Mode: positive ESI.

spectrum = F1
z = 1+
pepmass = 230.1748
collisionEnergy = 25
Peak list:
170.117 [100%] "C9H16NO2+ (C3H8O lost)"
212.164 [29%] "C12H22NO2+ (H2O lost)"
213.111 [28%]
147.050 [27%]
195.138 [22%] "C12H19O2+ (H2O + NH3 lost)"
213.147 [19%]
165.060 [13%]
128.019 [13%]
195.101 [12%]
149.132 [10%] "C11H17+ (CH7NO3 lost)"
153.090 [10%] "C9H13O2+ (C3H11NO lost)"
177.091 [9%]
184.888 [8%]
177.127 [6%] "C12H17O+ (2 H2O + NH3 lost)"
170.066 [6%]
105.003 [5%]
213.076 [5%]
129.040 [5%]
95.086 [5%] "C7H11+ (C5H13NO3 lost)"
123.081 [5%] "C8H11O+ (C4H13NO2 lost)"
167.143 [4%] "C11H19O+ (CH5NO2 lost)"
146.030 [4%]
125.096 [4%] "C8H13O+ (C4H11NO2 lost)"
152.079 [4%]
142.123 [4%]
107.086 [4%] "C8H11+ (C4H13NO3 lost)"
213.185 [4%]
135.080 [4%]
151.034 [4%]
111.081 [4%]
188.099 [4%]
212.238 [3%]
189.096 [3%]
189.113 [3%]
174.147 [3%]
221.070 [3%]
//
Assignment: Composition C12H24NO3+; not identified further. Confidence 0.91. Retention 21.7 min.

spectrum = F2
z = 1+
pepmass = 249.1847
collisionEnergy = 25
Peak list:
249.186 [100%] "precursor"
231.175 [19%] "C16H23O+ (H2O lost)"
189.163 [17%] "C14H21+ (C2H4O2 lost)"
95.086 [16%] "C7H11+ (C9H14O2 lost)"
109.101 [14%] "C8H13+ (C8H12O2 lost)"
231.210 [11%]
121.101 [11%] "C9H13+ (C7H12O2 lost)"
133.101 [10%] "C10H13+ (C6H12O2 lost)"
213.163 [10%]
180.895 [10%]
135.117 [10%] "C10H15+ (C6H10O2 lost)"
147.117 [9%] "C11H15+ (C5H10O2 lost)"
90.977 [9%]
193.123 [9%] "C12H17O2+ (C4H8 lost)"
203.179 [9%] "C15H23+ (CH2O2 lost)"
231.139 [8%]
203.143 [8%] "C14H19O+ (C2H6O lost)"
107.086 [8%] "C8H11+ (C8H14O2 lost)"
164.920 [8%]
175.112 [7%] "C12H15O+ (C4H10O lost)"
151.111 [7%] "C10H15O+ (C6H10O lost)"
93.070 [7%] "C7H9+ (C9H16O2 lost)"
119.086 [7%] "C9H11+ (C7H14O2 lost)"
81.070 [7%] "C6H9+ (C10H16O2 lost)"
123.117 [7%] "C9H15+ (C7H10O2 lost)"
151.075 [7%] "C9H11O2+ (C7H14 lost)"
189.127 [7%] "C13H17O+ (C3H8O lost)"
137.060 [7%] "C8H9O2+ (C8H16 lost)"
203.106 [7%]
175.147 [6%] "C13H19+ (C3H6O2 lost)"
123.081 [6%] "C8H11O+ (C8H14O lost)"
163.146 [6%]
111.081 [6%] "C7H11O+ (C9H14O lost)"
161.132 [6%] "C12H17+ (C4H8O2 lost)"
103.131 [5%]
109.065 [5%] "C7H9O+ (C9H16O lost)"
//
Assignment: Composition C16H25O2+; not identified further. Confidence 1.00. Retention 22.2 min.

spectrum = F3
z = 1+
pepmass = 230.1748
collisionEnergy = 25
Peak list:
170.117 [100%] "C9H16NO2+ (C3H8O lost)"
212.164 [37%] "C12H22NO2+ (H2O lost)"
213.112 [36%]
195.138 [24%] "C12H19O2+ (H2O + NH3 lost)"
213.147 [21%]
195.101 [16%]
147.050 [16%]
177.090 [14%]
149.132 [11%] "C11H17+ (CH7NO3 lost)"
128.019 [10%]
177.127 [9%] "C12H17O+ (2 H2O + NH3 lost)"
153.091 [8%] "C9H13O2+ (C3H11NO lost)"
95.086 [8%] "C7H11+ (C5H13NO3 lost)"
152.078 [7%]
142.123 [6%]
184.888 [6%]
189.095 [6%]
212.236 [5%]
167.142 [5%] "C11H19O+ (CH5NO2 lost)"
184.133 [5%] "C10H18NO2+ (C2H6O lost)"
107.085 [5%] "C8H11+ (C4H13NO3 lost)"
165.060 [5%]
85.065 [5%] "C5H9O+ (C7H15NO2 lost)"
165.963 [5%]
170.065 [5%]
124.084 [5%]
166.159 [4%] "C11H20N+ (CH2O2 + H2O lost)"
167.108 [4%]
105.003 [4%]
127.930 [4%]
125.096 [4%]
86.993 [4%]
147.026 [4%]
92.988 [3%]
//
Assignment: Composition C12H24NO3+; not identified further. Confidence 0.91. Retention 22.3 min.

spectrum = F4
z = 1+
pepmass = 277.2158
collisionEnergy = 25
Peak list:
277.216 [100%] "precursor"
259.205 [12%] "C18H27O+ (H2O lost)"
90.977 [11%]
135.116 [8%] "C10H15+ (C8H14O2 lost)"
137.060 [8%] "C8H9O2+ (C10H20 lost)"
121.101 [7%] "C9H13+ (C9H16O2 lost)"
81.070 [7%] "C6H9+ (C12H20O2 lost)"
241.194 [7%] "C18H25+ (2 H2O lost)"
217.194 [7%] "C16H25+ (C2H4O2 lost)"
95.086 [7%] "C7H11+ (C11H18O2 lost)"
133.101 [6%] "C10H13+ (C8H16O2 lost)"
149.132 [6%] "C11H17+ (C7H12O2 lost)"
107.085 [6%] "C8H11+ (C10H18O2 lost)"
161.131 [5%]
109.101 [5%] "C8H13+ (C10H16O2 lost)"
123.117 [5%] "C9H15+ (C9H14O2 lost)"
119.085 [5%] "C9H11+ (C9H18O2 lost)"
93.070 [4%] "C7H9+ (C11H20O2 lost)"
207.137 [4%]
147.116 [4%] "C11H15+ (C7H14O2 lost)"
165.091 [4%] "C10H13O2+ (C8H16 lost)"
123.080 [4%] "C8H11O+ (C10H18O lost)"
109.065 [4%] "C7H9O+ (C11H20O lost)"
249.219 [3%]
193.123 [3%] "C12H17O2+ (C6H12 lost)"
221.153 [3%] "C14H21O2+ (C4H8 lost)"
115.964 [3%]
259.172 [3%]
175.148 [3%] "C13H19+ (C5H10O2 lost)"
171.117 [3%]
231.942 [3%]
145.102 [2%] "C11H13+ (C7H16O2 lost)"
163.147 [2%] "C12H19+ (C6H10O2 lost)"
105.070 [2%] "C8H9+ (C10H20O2 lost)"
125.096 [2%] "C8H13O+ (C10H16O lost)"
260.163 [2%]
//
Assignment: Composition C18H29O2+; not identified further. Confidence 1.00. Retention 22.4 min.

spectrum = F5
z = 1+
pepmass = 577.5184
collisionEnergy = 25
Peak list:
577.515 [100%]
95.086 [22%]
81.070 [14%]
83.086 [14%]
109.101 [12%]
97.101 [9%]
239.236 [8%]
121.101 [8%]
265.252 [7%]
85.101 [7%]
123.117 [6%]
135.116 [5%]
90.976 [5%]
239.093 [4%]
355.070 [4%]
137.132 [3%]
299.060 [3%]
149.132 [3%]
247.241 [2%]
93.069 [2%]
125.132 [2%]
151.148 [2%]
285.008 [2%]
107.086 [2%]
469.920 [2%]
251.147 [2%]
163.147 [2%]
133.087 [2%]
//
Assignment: Unassigned. Retention 22.4 min.

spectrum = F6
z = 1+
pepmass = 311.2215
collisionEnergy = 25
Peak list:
275.200 [100%] "C18H27O2+ (2 H2O lost)"
265.913 [99%]
293.211 [98%] "C18H29O3+ (H2O lost)"
247.904 [73%]
95.086 [64%] "C7H11+"
109.102 [59%] "C8H13+"
90.977 [58%]
81.070 [56%] "C6H9+"
123.117 [39%] "C9H15+ (C9H16O4 lost)"
135.117 [39%] "C10H15+ (C8H16O4 lost)"
121.101 [37%] "C9H13+ (C9H18O4 lost)"
251.200 [33%] "C16H27O2+ (C2H4O2 lost)"
83.086 [32%] "C6H11+"
311.223 [30%] "precursor"
270.918 [28%]
137.133 [26%] "C10H17+ (C8H14O4 lost)"
293.245 [24%]
247.205 [24%] "C17H27O+ (CH2O2 + H2O lost)"
229.894 [21%]
141.127 [21%] "C9H17O+ (C9H14O3 lost)"
265.217 [20%] "C17H29O2+ (CH2O2 lost)"
288.928 [20%]
135.080 [19%] "C9H11O+ (C9H20O3 lost)"
139.076 [19%] "C8H11O2+ (C10H20O2 lost)"
266.257 [19%]
149.133 [18%] "C11H17+ (C7H14O4 lost)"
219.212 [18%] "C16H27+ (C2H4O4 lost)"
161.133 [17%] "C12H17+ (C6H14O4 lost)"
111.080 [17%] "C7H11O+"
142.938 [17%]
97.101 [17%] "C7H13+"
127.112 [17%] "C8H15O+ (C10H16O3 lost)"
91.055 [16%] "C7H7+"
163.148 [16%] "C12H19+ (C6H12O4 lost)"
99.080 [16%] "C6H11O+"
123.080 [16%] "C8H11O+ (C10H20O3 lost)"
//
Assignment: Composition C18H31O4+; not identified further. Confidence 0.92. Retention 22.9 min.

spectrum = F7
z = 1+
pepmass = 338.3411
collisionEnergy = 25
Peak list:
338.341 [100%] "precursor"
321.315 [24%] "C22H41O+ (NH3 lost)"
303.304 [23%]
97.101 [19%] "C7H13+"
95.086 [16%] "C7H11+"
81.070 [15%] "C6H9+"
83.086 [15%] "C6H11+"
109.101 [13%] "C8H13+"
135.117 [12%] "C10H15+"
111.117 [11%] "C8H15+"
149.133 [11%] "C11H17+ (C11H27NO lost)"
163.148 [9%] "C12H19+ (C10H25NO lost)"
114.091 [9%] "C6H12NO+"
121.101 [8%] "C9H13+"
100.076 [8%] "C5H10NO+"
90.977 [7%]
184.889 [7%]
111.081 [6%] "C7H11O+"
164.922 [6%]
123.117 [6%] "C9H15+"
142.123 [5%] "C8H16NO+ (C14H28 lost)"
151.147 [5%] "C11H19+ (C11H25NO lost)"
82.945 [5%]
80.948 [5%]
128.107 [5%] "C7H14NO+"
254.245 [5%]
292.836 [4%]
292.879 [4%]
99.080 [4%] "C6H11O+"
176.005 [4%]
85.102 [4%] "C6H13+"
125.096 [4%] "C8H13O+"
//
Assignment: Lipid FA 22:1 amide (C22H43NO, [M+H]+); chains and positions are not fixed. Confidence 0.93. Retention 22.9 min.

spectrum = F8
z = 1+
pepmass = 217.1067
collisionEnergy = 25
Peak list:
217.106 [100%] "precursor"
155.070 [64%] "C8H11O3+ (C2H6O2 lost)"
173.081 [54%] "C8H13O4+ (C2H4O lost)"
111.044 [24%] "C6H7O2+ (C4H10O3 lost)"
80.948 [18%]
129.055 [9%] "C6H9O3+ (C4H8O2 lost)"
199.096 [9%]
90.977 [7%]
89.060 [7%] "C4H9O2+ (C6H8O3 lost)"
133.101 [6%]
143.070 [5%] "C7H11O3+ (C3H6O2 lost)"
147.117 [5%]
119.085 [4%] "C9H11+ (CH6O5 lost)"
101.060 [4%] "C5H9O2+ (C5H8O3 lost)"
135.116 [3%]
161.132 [3%]
83.049 [3%] "C5H7O+ (C5H10O4 lost)"
121.101 [3%] "C9H13+ (CH4O5 lost)"
95.085 [2%]
83.086 [2%]
175.148 [2%]
105.070 [2%]
109.101 [2%]
199.149 [2%]
107.086 [2%]
200.099 [2%]
139.075 [2%]
85.065 [2%]
137.059 [2%]
93.070 [1%]
127.075 [1%]
111.080 [1%]
161.081 [1%]
153.936 [1%]
91.054 [1%]
97.065 [1%]
//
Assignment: Composition C10H17O5+; not identified further. Confidence 0.95. Retention 23.0 min.

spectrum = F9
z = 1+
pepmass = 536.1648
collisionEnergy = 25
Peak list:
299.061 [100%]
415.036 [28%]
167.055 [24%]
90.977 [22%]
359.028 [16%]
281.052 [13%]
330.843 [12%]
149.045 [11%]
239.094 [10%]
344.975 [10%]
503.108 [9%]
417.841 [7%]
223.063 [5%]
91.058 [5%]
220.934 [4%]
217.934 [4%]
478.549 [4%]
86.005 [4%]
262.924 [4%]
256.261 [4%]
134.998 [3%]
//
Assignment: Unknown. Retention 23.1 min.

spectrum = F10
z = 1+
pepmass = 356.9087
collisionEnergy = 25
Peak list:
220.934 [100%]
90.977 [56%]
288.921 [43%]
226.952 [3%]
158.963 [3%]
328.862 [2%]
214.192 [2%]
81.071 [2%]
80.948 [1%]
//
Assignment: Unassigned. Retention 23.3 min.

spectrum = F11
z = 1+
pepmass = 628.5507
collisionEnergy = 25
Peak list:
411.346 [100%]
288.920 [90%]
424.833 [67%]
90.977 [66%]
492.820 [47%]
220.933 [47%]
439.378 [46%] "C27H51O4+ (C10H23NO2 lost)"
89.060 [44%]
95.086 [36%] "C7H11+"
350.894 [31%]
467.407 [31%]
80.948 [29%]
313.273 [28%] "C19H37O3+"
335.749 [28%]
539.035 [28%]
133.085 [26%]
223.144 [26%]
228.060 [24%]
//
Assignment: [M+NH4]+ of TG 34:0, C37H70O6 (rule-based lipid annotation). Retention 23.5 min.

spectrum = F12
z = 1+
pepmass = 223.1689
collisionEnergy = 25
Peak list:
223.168 [100%] "precursor"
205.158 [36%] "C14H21O+ (H2O lost)"
200.972 [29%]
187.148 [27%] "C14H19+ (2 H2O lost)"
95.086 [26%] "C7H11+ (C7H12O2 lost)"
81.070 [22%] "C6H9+ (C8H14O2 lost)"
121.101 [21%] "C9H13+ (C5H10O2 lost)"
90.977 [20%]
205.123 [17%]
159.969 [16%]
107.086 [16%] "C8H11+ (C6H12O2 lost)"
109.101 [15%] "C8H13+ (C6H10O2 lost)"
93.070 [13%] "C7H9+ (C7H14O2 lost)"
135.080 [13%] "C9H11O+ (C5H12O lost)"
147.117 [13%] "C11H15+ (C3H8O2 lost)"
158.972 [13%]
182.902 [12%]
97.008 [12%]
135.117 [12%] "C10H15+ (C4H8O2 lost)"
119.085 [11%] "C9H11+ (C5H12O2 lost)"
99.081 [11%] "C6H11O+ (C8H12O lost)"
145.101 [11%] "C11H13+ (C3H10O2 lost)"
163.147 [11%] "C12H19+ (C2H4O2 lost)"
97.065 [10%] "C6H9O+ (C8H14O lost)"
205.195 [10%]
127.112 [10%] "C8H15O+ (C6H8O lost)"
141.958 [9%]
85.102 [9%] "C6H13+ (C8H10O2 lost)"
139.112 [9%] "C9H15O+ (C5H8O lost)"
149.096 [9%] "C10H13O+ (C4H10O lost)"
79.054 [9%] "C6H7+ (C8H16O2 lost)"
131.085 [9%]
121.065 [9%] "C8H9O+ (C6H14O lost)"
164.920 [9%]
109.065 [8%] "C7H9O+ (C7H14O lost)"
153.091 [8%] "C9H13O2+ (C5H10 lost)"
//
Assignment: Composition C14H23O2+; not identified further. Confidence 0.98. Retention 23.5 min.

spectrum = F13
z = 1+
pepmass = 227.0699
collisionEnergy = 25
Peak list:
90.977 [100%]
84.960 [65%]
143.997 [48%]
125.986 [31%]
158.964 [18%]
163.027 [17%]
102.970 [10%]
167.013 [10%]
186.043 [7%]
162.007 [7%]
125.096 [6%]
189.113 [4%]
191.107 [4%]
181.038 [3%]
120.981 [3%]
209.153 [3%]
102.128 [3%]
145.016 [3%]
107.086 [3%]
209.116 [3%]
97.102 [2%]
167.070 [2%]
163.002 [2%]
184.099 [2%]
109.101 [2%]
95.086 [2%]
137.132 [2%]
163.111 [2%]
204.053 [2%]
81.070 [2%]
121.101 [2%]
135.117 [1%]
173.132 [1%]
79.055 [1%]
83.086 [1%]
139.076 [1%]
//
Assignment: Unknown. Retention 23.6 min.

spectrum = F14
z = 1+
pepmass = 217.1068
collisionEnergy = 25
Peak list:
217.106 [100%] "precursor"
155.070 [64%] "C8H11O3+ (C2H6O2 lost)"
173.081 [52%] "C8H13O4+ (C2H4O lost)"
111.044 [24%] "C6H7O2+ (C4H10O3 lost)"
80.948 [21%]
129.054 [9%] "C6H9O3+ (C4H8O2 lost)"
199.096 [9%] "C10H15O4+ (H2O lost)"
90.977 [8%]
89.060 [6%] "C4H9O2+ (C6H8O3 lost)"
143.070 [5%] "C7H11O3+ (C3H6O2 lost)"
133.101 [5%]
147.116 [5%]
161.132 [5%]
101.060 [4%] "C5H9O2+ (C5H8O3 lost)"
135.116 [3%]
175.147 [3%]
213.760 [3%]
83.086 [3%] "C6H11+ (C4H6O5 lost)"
127.075 [3%] "C7H11O2+ (C3H6O3 lost)"
119.085 [3%] "C9H11+ (CH6O5 lost)"
121.101 [3%] "C9H13+ (CH4O5 lost)"
199.149 [2%]
95.086 [2%]
83.050 [2%]
109.101 [2%]
85.065 [2%]
200.100 [2%]
161.081 [2%]
91.055 [2%]
97.065 [2%]
125.060 [1%]
107.086 [1%]
81.070 [1%]
157.085 [1%]
89.023 [1%]
111.081 [1%]
//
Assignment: Composition C10H17O5+; not identified further. Confidence 0.95. Retention 23.9 min.

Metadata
Organism or sample type: Homo sapiens
Instrument: ABI Sciex 6600 TripleTOF
Strain: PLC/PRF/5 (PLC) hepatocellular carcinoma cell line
Genotype: wild type
Material: Cultured cells
Sample: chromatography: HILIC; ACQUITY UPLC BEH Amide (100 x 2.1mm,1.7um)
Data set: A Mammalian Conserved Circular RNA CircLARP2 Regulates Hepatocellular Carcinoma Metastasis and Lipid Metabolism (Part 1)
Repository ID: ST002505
